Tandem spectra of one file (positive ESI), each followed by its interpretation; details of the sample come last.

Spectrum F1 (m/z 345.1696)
109.1013 5 C8H13+
135.1169 5 C10H15+
139.8763 6
177.0546 9 C10H9O3+
177.0730 10
217.0865 12 C13H13O3+
345.1705 100 C20H25O5+ precursor
Annotation: The ion is C20H25O5+. Confidence 0.96. It comes off at 5.6 min.

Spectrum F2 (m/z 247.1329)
99.0442 49 C5H7O2+
101.0599 17 C5H9O2+
105.0699 10 C8H9+
119.0856 16 C9H11+
121.0649 11 C8H9O+
133.0649 19 C9H9O+
145.0650 18 C10H9O+
149.0599 10 C9H9O2+ (C6H10O lost)
159.1171 29 C12H15+ (C3H4O3 lost)
169.1017 15 C13H13+ (C2H6O3 lost)
173.0962 9 C12H13O+ (C3H6O2 lost)
183.1169 12 C14H15+ (CH2O2 + H2O lost)
185.0964 25 C13H13O+ (C2H6O2 lost)
187.1119 71 C13H15O+ (C2H4O2 lost)
201.1275 51 C14H17O+ (CH2O2 lost)
211.1119 13 C15H15O+ (2 H2O lost)
229.1226 100 C15H17O2+ (H2O lost)
247.1331 55 C15H19O3+ precursor
Annotation: The ion is C15H19O3+. Confidence 1.00. It comes off at 5.6 min.

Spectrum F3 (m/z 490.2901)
86.0968 15 C5H12N+
104.1072 100 C5H14NO+
146.9818 17 C2H5NaO4P+
285.2424 12 C17H33O3+
431.2176 43 C19H37NaO7P+ (C3H9N lost)
490.2952 10 C22H46NNaO7P+ precursor
Annotation: Lipid LPC 14:0 (C22H46NO7P, [M+Na]+), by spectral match. The spectrum gives chain length, not branching or attachment site. It comes off at 5.6 min.

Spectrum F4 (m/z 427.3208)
81.0702 12 C6H9+
83.0858 7 C6H11+
93.0699 8 C7H9+
95.0856 25 C7H11+
97.1011 9 C7H13+
109.1013 24 C8H13+
119.0857 7 C9H11+
121.1010 8 C9H13+
133.1016 9 C10H13+
145.1016 8 C11H13+
149.0964 100 C10H13O+
149.1326 8 C11H17+
159.1175 10 C12H15+
171.1174 10 C13H15+
175.1116 7 C12H15O+
194.2061 7
409.3102 30 C28H41O2+ (H2O lost)
427.3233 22 C28H43O3+ precursor
Annotation: The ion is C28H43O3+. Confidence 1.00. It comes off at 5.7 min.

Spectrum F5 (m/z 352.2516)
67.0545 7 C5H7+
69.0703 9 C5H9+
81.0701 12 C6H9+
95.0856 15 C7H11+
97.1011 7 C7H13+
109.1014 9 C8H13+
124.0065 75 C2H6NO3S+
252.2673 9
334.2403 100 C17H36NO3S+ (H2O lost)
352.2509 12 C17H38NO4S+ precursor
Annotation: C17H38NO4S+; most likely C17H37NO4S as [M+H]+. No structure assigned. Confidence 0.99. It comes off at 5.7 min.
Structure candidates for C17H37NO4S [M+H]+, most likely first: Capnine, CC(C)CCCCCCCCCCCC(O)C(N)CS(=O)(=O)O 0.30 | CCCCCCCCCCCCCCC(O)C(N)CS(=O)(=O)O (in silico) 0.08 | other 0.62

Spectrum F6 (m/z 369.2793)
81.0701 15 C6H9+
93.0700 7 C7H9+
95.0860 16 C7H11+
105.0704 7 C8H9+
109.1012 7 C8H13+
119.0854 8 C9H11+
121.1015 19 C9H13+
123.1172 6 C9H15+
145.1014 9 C11H13+
147.1168 9 C11H15+
159.1173 8 C12H15+
173.1326 28 C13H17+
187.1480 6 C14H19+
199.1478 7 C15H19+
287.2007 41 C19H27O2+ (C6H10 lost)
299.2014 27 C20H27O2+ (C5H10 lost)
351.2699 7 C25H35O+ (H2O lost)
369.2793 100 C25H37O2+ precursor
Annotation: The ion is C25H37O2+. Confidence 0.96. It comes off at 5.7 min.

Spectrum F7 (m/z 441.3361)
81.0702 27 C6H9+
93.0702 7 C7H9+
95.0859 22 C7H11+
107.0858 12 C8H11+
109.1014 20 C8H13+
119.0852 6 C9H11+
121.1013 11 C9H13+
123.1171 12 C9H15+
133.1015 12 C10H13+
135.1171 11 C10H15+
137.1329 6 C10H17+
147.1169 16 C11H15+
149.0964 100 C10H13O+
159.1176 11 C12H15+
165.0911 41 C10H13O2+
189.1277 13 C13H17O+
423.3275 13 C29H43O2+ (H2O lost)
441.3396 28 C29H45O3+ precursor
Annotation: The ion is C29H45O3+. Confidence 1.00. It comes off at 5.7 min.

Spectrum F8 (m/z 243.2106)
81.0701 14 C6H9+
93.0700 5 C7H9+
95.0856 14 C7H11+
105.0699 6 C8H9+
107.0857 9 C8H11+
109.1014 8 C8H13+
119.0858 5 C9H11+
121.1013 9 C9H13+
133.1013 9 C10H13+
135.1169 13 C10H15+
147.1170 17 C11H15+ (C7H12 lost)
149.1328 13 C11H17+ (C7H10 lost)
159.1171 6 C12H15+ (C6H12 lost)
161.1328 9 C12H17+ (C6H10 lost)
173.1328 7 C13H17+ (C5H10 lost)
187.1484 14 C14H19+ (C4H8 lost)
201.1642 5 C15H21+ (C3H6 lost)
243.2110 100 C18H27+ precursor
Annotation: The ion is C18H27+. Confidence 1.00. It comes off at 5.7 min.

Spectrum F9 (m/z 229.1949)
81.0701 8 C6H9+
93.0701 7 C7H9+
95.0857 9 C7H11+
105.0702 7 C8H9+
107.0856 7 C8H11+
109.1015 4 C8H13+
119.0857 8 C9H11+
121.1013 9 C9H13+
131.0854 4 C10H11+ (C7H14 lost)
133.1013 10 C10H13+ (C7H12 lost)
135.1169 12 C10H15+ (C7H10 lost)
145.1012 6 C11H13+ (C6H12 lost)
147.1170 11 C11H15+ (C6H10 lost)
149.1326 5 C11H17+ (C6H8 lost)
159.1170 9 C12H15+ (C5H10 lost)
173.1328 13 C13H17+ (C4H8 lost)
187.1486 6 C14H19+ (C3H6 lost)
229.1954 100 C17H25+ precursor
Annotation: The ion is C17H25+. Confidence 0.99. It comes off at 5.7 min.

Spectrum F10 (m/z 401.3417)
81.0702 48 C6H9+
95.0857 59 C7H11+
107.0857 30 C8H11+
109.1014 51 C8H13+
121.1015 35 C9H13+
133.1014 29 C10H13+
135.1169 43 C10H15+
145.1015 14 C11H13+
147.1170 39 C11H15+
149.1328 29 C11H17+
161.1329 37 C12H17+
173.1329 24 C13H17+
189.1638 15 C14H21+
201.1644 15 C15H21+
203.1797 15 C15H23+
215.1800 27 C16H23+
383.3318 30 C27H43O+ (H2O lost)
401.3432 100 C27H45O2+ precursor
Annotation: The ion is C27H45O2+. Likely class: Steroids and steroid derivatives. Confidence 1.00. It comes off at 5.7 min.

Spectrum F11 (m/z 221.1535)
69.0702 6 C5H9+
81.0702 15 C6H9+
93.0700 16 C7H9+
95.0856 11 C7H11+
105.0700 16 C8H9+
107.0856 39 C8H11+
119.0856 21 C9H11+
121.1012 7 C9H13+
133.1013 11 C10H13+ (C4H8O2 lost)
143.0860 7 C11H11+ (C3H10O2 lost)
159.1173 19 C12H15+ (C2H6O2 lost)
161.0971 6 C11H13O+ (C3H8O lost)
161.1327 100 C12H17+ (C2H4O2 lost)
165.0913 10 C10H13O2+ (C4H8 lost)
175.1483 16 C13H19+ (CH2O2 lost)
185.1327 18 C14H17+ (2 H2O lost)
203.1434 37 C14H19O+ (H2O lost)
221.1540 72 C14H21O2+ precursor
Annotation: The ion is C14H21O2+. Confidence 1.00. It comes off at 5.7 min.

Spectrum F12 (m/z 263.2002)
57.0704 16 C4H9+
69.0704 18 C5H9+
81.0702 17 C6H9+
83.0858 31 C6H11+
93.0701 20 C7H9+
95.0857 41 C7H11+
105.0698 13 C8H9+
107.0856 32 C8H11+
109.1013 25 C8H13+
119.0857 14 C9H11+
121.1013 44 C9H13+
123.0804 16 C8H11O+
133.1013 20 C10H13+
135.1170 24 C10H15+
147.1171 20 C11H15+
149.1327 22 C11H17+
203.1794 13 C15H23+ (C2H4O2 lost)
263.2007 100 C17H27O2+ precursor
Annotation: The ion is C17H27O2+. Confidence 1.00. It comes off at 5.8 min.

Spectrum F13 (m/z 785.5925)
81.0702 5 C6H9+
95.0857 4 C7H11+
109.1014 4 C8H13+
135.1168 7 C10H15+
147.1170 5 C11H15+
149.1328 4 C11H17+
161.1326 4 C12H17+
175.1484 5 C13H19+
195.1381 6 C12H19O2+
215.1799 8 C16H23+
221.1541 5 C14H21O2+
229.1952 4 C17H25+
243.2107 4 C18H27+
247.1696 4 C16H23O2+
321.2578 6 C24H33+
339.2687 12 C24H35O+
357.2793 100 C24H37O2+
358.2823 12
Annotation: The ion is C48H81O8+. Likely class: Steroids and steroid derivatives. Confidence 1.00. It comes off at 5.8 min.
Structure candidates for C24H40O4 [2M+H]+, most likely first: Deoxycholic acid, CC(CCC(=O)O)C1CCC2C3CCC4CC(O)CCC4(C)C3CC(O)C12C 0.30 | ChenoDeoxyCholic acid, CC(CCC(=O)O)C1CCC2C3C(O)CC4CC(O)CCC4(C)C3CCC12C 0.14 | Hyodeoxycholic acid, CC(CCC(=O)O)C1CCC2C3CC(O)C4CC(O)CCC4(C)C3CCC12C 0.07 | 1beta,3alpha-Dihydroxy-5beta-cholan-24-oic Acid, CC(CCC(=O)O)C1CCC2C3CCC4CC(O)CC(O)C4(C)C3CCC12C 0.04 | CC(CCC(=O)O)C1CCC2C3CCC4CC(O)CCC4(C)C3C(O)CC12C 0.04 | other 0.41

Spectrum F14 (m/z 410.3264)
81.0701 10 C6H9+
95.0856 9 C7H11+
107.0857 6 C8H11+
109.1015 6 C8H13+
121.1015 8 C9H13+
135.1169 10 C10H15+
147.1171 7 C11H15+
149.0964 10 C10H13O+
149.1326 7 C11H17+
161.1332 8 C12H17+
175.1485 8 C13H19+
215.1801 12 C16H23+
221.1537 5 C14H21O2+
321.2581 8 C24H33+ (H11NO4 lost)
339.2693 14 C24H35O+ (H9NO3 lost)
356.2658 6
357.2794 100 C24H37O2+ (2 H2O + NH3 lost)
358.2834 13
Annotation: [M+NH4]+ of C24H40O4: ChenoDeoxyCholic acid, CC(CCC(=O)O)C1CCC2C3C(O)CC4CC(O)CCC4(C)C3CCC12C, or an isomer much like it. Confidence 0.91. It comes off at 5.8 min.
Structure candidates for C24H40O4 [M+NH4]+, most likely first: Deoxycholic acid, CC(CCC(=O)O)C1CCC2C3CCC4CC(O)CCC4(C)C3CC(O)C12C 0.30 | ChenoDeoxyCholic acid, CC(CCC(=O)O)C1CCC2C3C(O)CC4CC(O)CCC4(C)C3CCC12C 0.11 | Hyodeoxycholic acid, CC(CCC(=O)O)C1CCC2C3CC(O)C4CC(O)CCC4(C)C3CCC12C 0.09 | 11beta,12beta-Dihydroxy-5beta-cholan-24-oic Acid, CC(CCC(=O)O)C1CCC2C3CCC4CCCCC4(C)C3C(O)C(O)C12C 0.05 | CC(CCC(=O)O)C1CCC2C3CCC4CC(O)CCC4(C)C3C(O)CC12C 0.05 | other 0.40

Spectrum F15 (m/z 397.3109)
69.0703 19 C5H9+
81.0702 19 C6H9+
85.0288 14 C4H5O2+
95.0858 20 C7H11+
109.1013 17 C8H13+
121.0651 14 C8H9O+
159.0809 24 C11H11O+
173.0967 18 C12H13O+
175.1119 18 C12H15O+
201.1274 32 C14H17O+
215.1438 33 C15H19O+
227.1433 17 C16H19O+
233.1535 31 C15H21O2+
245.1542 15 C16H21O2+
285.1848 13 C19H25O2+
287.1996 28 C19H27O2+
313.2164 14 C21H29O2+ (C6H12 lost)
397.3106 100 C27H41O2+ precursor
Annotation: The ion is C27H41O2+. Likely class: Steroids and steroid derivatives. Confidence 0.98. It comes off at 5.8 min.

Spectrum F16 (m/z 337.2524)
93.0702 6 C7H9+
95.0855 8 C7H11+
107.0857 8 C8H11+
121.1014 8 C9H13+
133.1011 6 C10H13+
159.1169 10 C12H15+
185.1327 7 C14H17+
211.1481 11 C16H19+
213.1642 18 C16H21+
223.1491 9 C17H19+
225.1638 8 C17H21+
227.1441 8 C16H19O+
227.1787 6 C17H23+
237.1644 6 C18H21+
241.1596 6 C17H21O+ (C7H12 lost)
267.2103 8 C20H27+ (C4H6O lost)
319.2423 23 C24H31+ (H2O lost)
337.2532 100 C24H33O+ precursor
Annotation: The ion is C24H33O+. Confidence 0.99. It comes off at 5.8 min.

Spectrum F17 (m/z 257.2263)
81.0702 8 C6H9+
95.0857 13 C7H11+
107.0854 7 C8H11+
109.1014 11 C8H13+
121.1012 7 C9H13+
133.1014 4 C10H13+
135.1169 11 C10H15+
140.0685 8
147.1172 9 C11H15+
149.1328 11 C11H17+
159.1175 4 C12H15+ (C7H14 lost)
161.1323 12 C12H17+ (C7H12 lost)
163.1488 4 C12H19+ (C7H10 lost)
173.1333 4 C13H17+ (C6H12 lost)
175.1485 14 C13H19+ (C6H10 lost)
187.1483 10 C14H19+ (C5H10 lost)
201.1644 14 C15H21+ (C4H8 lost)
257.2266 100 C19H29+ precursor
Annotation: The ion is C19H29+. Confidence 1.00. It comes off at 5.9 min.
Structure candidates, most likely first: Androstane-3,17-diol, CC12CCC3C(CCC4CC(O)CCC43C)C1CCC2O as [M+H-2H2O]+ 0.08 | CC12CCCC1C1CC=C3CC(O)CCC3(C)C1CC2 as [M+H-H2O]+ 0.08 | CC12CCCC=C1CCC1C2CCC2(C)C(O)CCC12 as [M+H-H2O]+ 0.08 | other 0.76

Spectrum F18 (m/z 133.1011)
68.0284 3
89.0021 33
90.0009 6
91.0545 35 C7H7+ (C3H6 lost)
98.0073 17
99.0064 7
105.0701 64 C8H9+ (C2H4 lost)
113.0432 4
117.9598 6
131.0864 5
133.1013 100 C10H13+ precursor
Annotation: The ion is C10H13+. Possibly formed in the source. Confidence 1.00. It comes off at 5.9 min.

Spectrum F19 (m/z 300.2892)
57.0704 5 C4H9+
69.0704 11 C5H9+
81.0701 11 C6H9+
83.0859 5 C6H11+
93.0700 6 C7H9+
95.0856 14 C7H11+
104.0706 5 C4H10NO2+
109.1011 24 C8H13+
123.1171 14 C9H15+
133.1014 17 C10H13+
135.1171 5 C10H15+
173.1329 12
252.2692 15 C17H34N+ (CH4O2 lost)
254.1995 9
255.2109 9
264.2682 11 C18H34N+ (2 H2O lost)
282.2792 100 C18H36NO+ (H2O lost)
300.2903 48 C18H38NO2+ precursor
Annotation: C18H38NO2+; most likely C18H37NO2 as [M+H]+. No structure assigned. Confidence 1.00. It comes off at 5.9 min.

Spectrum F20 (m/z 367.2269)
81.0702 5 C6H9+
85.0650 4 C5H9O+
95.0858 10 C7H11+
107.0861 4 C8H11+
121.1013 14 C9H13+
163.1119 9 C11H15O+
171.0805 24 C12H11O+
173.0964 100 C12H13O+
174.0992 10
199.1127 16 C14H15O+
211.1118 13 C15H15O+
213.1276 9 C15H17O+
225.1279 19 C16H17O+
239.1425 10 C17H19O+
251.1419 4
331.2048 5 C24H27O+ (2 H2O lost)
367.2289 46 C24H31O3+ precursor
Annotation: The ion is C24H31O3+. Likely class: Steroids and steroid derivatives. Confidence 1.00. It comes off at 5.9 min.

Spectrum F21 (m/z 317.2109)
93.0698 2 C7H9+
95.0857 2 C7H11+
107.0492 4 C7H7O+
107.0858 2 C8H11+
109.1012 2 C8H13+
135.1167 2 C10H15+
147.0808 2 C10H11O+
149.0964 32 C10H13O+
159.1170 2 C12H15+
161.1330 2 C12H17+
163.1120 7 C11H15O+
189.1279 4 C13H17O+
197.1326 3 C15H17+
215.1435 6 C15H19O+
253.1952 5 C19H25+ (CH2O2 + H2O lost)
271.2057 11 C19H27O+ (CH2O2 lost)
299.1998 2 C20H27O2+ (H2O lost)
317.2114 100 C20H29O3+ precursor
Annotation: C20H29O3+; most likely C20H28O3 as [M+H]+. No structure assigned. Likely class: Prenol lipids. Confidence 0.98. It comes off at 5.9 min.
Structure candidates for C20H28O3 [M+H]+, most likely first: CC(C)C1C=CC2=C(CCC3C(C)(C(=O)O)CCCC23C)C1=O 0.44 | C=CC1(C)CC2CCC3C(C)(C(=O)O)CCCC3(C)C2=CC1=O 0.13 | CC(C)C1=CC2=CCC3C(C)(C(=O)O)CCCC3(C)C2CC1=O 0.11 | C=C1C(=O)C23CCC1CC2C1(C)CCCC(C)(C(=O)O)C1CC3 0.07 | CC1=CC23CCC4C(C)(C(=O)O)CCCC4(C)C2CC1C(=O)C3 0.04 | other 0.21

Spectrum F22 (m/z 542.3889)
86.0968 14
104.1071 100
146.9820 16
199.1692 37 C12H23O2+
483.2485 28
Annotation: The ion is C26H56NO10+. Likely class: Fatty Acyls. Confidence 0.96. It comes off at 6.0 min.

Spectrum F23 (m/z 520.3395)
60.0815 4 C3H10N+
86.0966 21 C5H12N+
104.1071 89 C5H14NO+
125.0000 7 C2H6O4P+
184.0736 100 C5H15NO4P+
502.3299 5 C26H49NO6P+ (H2O lost)
520.3422 8 C26H51NO7P+ precursor
Annotation: LPC 18:2, C26H50NO7P, [M+H]+; lysophosphatidylcholine by its class-specific fragments. It comes off at 6.0 min.

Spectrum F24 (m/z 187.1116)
83.0858 1 C6H11+
88.0215 10
117.0700 29 C9H9+ (C4H6O lost)
145.0650 14 C10H9O+ (C3H6 lost)
159.1168 13 C12H15+ (CO lost)
172.0884 6 C12H12O+•
187.1120 100 C13H15O+ precursor
Annotation: The ion is C13H15O+. Confidence 1.00. It comes off at 6.1 min.

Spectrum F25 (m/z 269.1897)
81.0702 5 C6H9+
145.1013 5 C11H13+
147.0806 25 C10H11O+
157.0653 7 C11H9O+
171.0809 41 C12H11O+ (C7H14 lost)
187.1122 100 C13H15O+ (C6H10 lost)
199.1119 41 C14H15O+ (C5H10 lost)
209.1329 7 C16H17+ (C3H8O lost)
213.1277 65 C15H17O+ (C4H8 lost)
227.1435 56 C16H19O+ (C3H6 lost)
246.0317 5
269.1896 92 C19H25O+ precursor
Annotation: The ion is C19H25O+. Confidence 1.00. It comes off at 6.1 min.

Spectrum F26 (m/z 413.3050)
57.0704 18 C4H9+
69.0703 24 C5H9+
71.0859 9 C5H11+
81.0701 22 C6H9+
83.0858 27 C6H11+
93.0701 28 C7H9+
95.0855 38 C7H11+
107.0856 24 C8H11+
109.1012 32 C8H13+
121.1018 14 C9H13+
145.1014 20 C11H13+
195.1175 15 C15H15+
209.1324 36 C16H17+
223.1482 25 C17H19+
247.1702 9 C16H23O2+
283.1693 17 C19H23O2+
395.2930 51 C27H39O2+ (H2O lost)
413.3045 100 C27H41O3+ precursor
Annotation: The ion is C27H41O3+. Confidence 1.00. It comes off at 6.1 min.
Structure candidates, most likely first: Calcipotriol, C=C1C(=CC=C2CCCC3(C)C2CCC3C(C)C=CC(O)C2CC2)CC(O)CC1O as [M+H]+ 0.18 | CC(C)CCCC(C)C1CCC2(O)C3=CC(=O)C4(O)CC(O)C(O)CC4(C)C3CCC12C as [M+H-2H2O]+ 0.06 | 25-deoxyecdysone, CC(C)CCC(O)C(C)C1CCC2(O)C3=CC(=O)C4CC(O)C(O)CC4(C)C3CCC12C as [M+H-2H2O]+ 0.04 | 22-Deoxyecdysone, CC(CCCC(C)(C)O)C1CCC2(O)C3=CC(=O)C4CC(O)C(O)CC4(C)C3CCC12C as [M+H-2H2O]+ 0.04 | other 0.68

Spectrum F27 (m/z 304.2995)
58.0657 22 C3H8N+
81.0703 3 C6H9+
90.9770 6
91.0544 63 C7H7+
95.0859 4 C7H11+
100.8931 3
114.0613 3
180.1022 4
212.2378 25 C14H30N+ (C7H8 lost)
304.2995 100 C21H38N+ precursor
Annotation: The ion is C21H38N+. Likely class: Benzene and substituted derivatives. Confidence 1.00. It comes off at 6.2 min.

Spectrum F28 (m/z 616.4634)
57.0706 10 C4H9+
71.0860 25 C5H11+
73.0652 8 C4H9O+
85.1013 24 C6H13+
89.0598 100 C4H9O2+
133.0859 54 C6H13O3+
177.1122 9 C8H17O4+
185.1898 5 C12H25O+
220.0835 4
261.8113 5
510.8480 6
Annotation: C30H66NO11+; most likely C30H62O11 as [M+NH4]+. No structure assigned. Likely class: Organooxygen compounds. Confidence 0.97. It comes off at 6.3 min.
Structure candidates for C30H62O11 [M+NH4]+, most likely first: CCCCCCCCCCOCCOCCOCCOCCOCCOCCOCCOCCOCCOCCO 0.46 | other 0.54

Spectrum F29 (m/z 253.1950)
95.0857 5 C7H11+
117.0703 2 C9H9+
133.1015 2 C10H13+
141.0709 2 C11H9+
143.0855 2 C11H11+
147.1172 2 C11H15+
155.0855 8 C12H11+ (C7H14 lost)
159.1173 10 C12H15+ (C7H10 lost)
169.1012 5 C13H13+ (C6H12 lost)
171.1174 1 C13H15+ (C6H10 lost)
173.1326 4 C13H17+ (C6H8 lost)
183.1169 5 C14H15+ (C5H10 lost)
185.1329 1 C14H17+ (C5H8 lost)
195.1176 2 C15H15+ (C4H10 lost)
197.1324 7 C15H17+ (C4H8 lost)
210.1413 2 C16H18+•
211.1483 11 C16H19+ (C3H6 lost)
253.1954 100 C19H25+ precursor
Annotation: The ion is C19H25+. Possibly formed in the source. Confidence 1.00. It comes off at 6.3 min.

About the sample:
Sample origin: Rattus norvegicus
Acquired on: Q Exactive
Preparation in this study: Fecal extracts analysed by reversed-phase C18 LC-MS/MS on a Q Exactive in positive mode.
Setting: chronic disruption of rhythms
Material: feces
Treatment: prebiotic diet
Study: ONR Primary - Rat - fecal
Tags: ONR, Stool, metabolomics, sleep, GNPS
Accession: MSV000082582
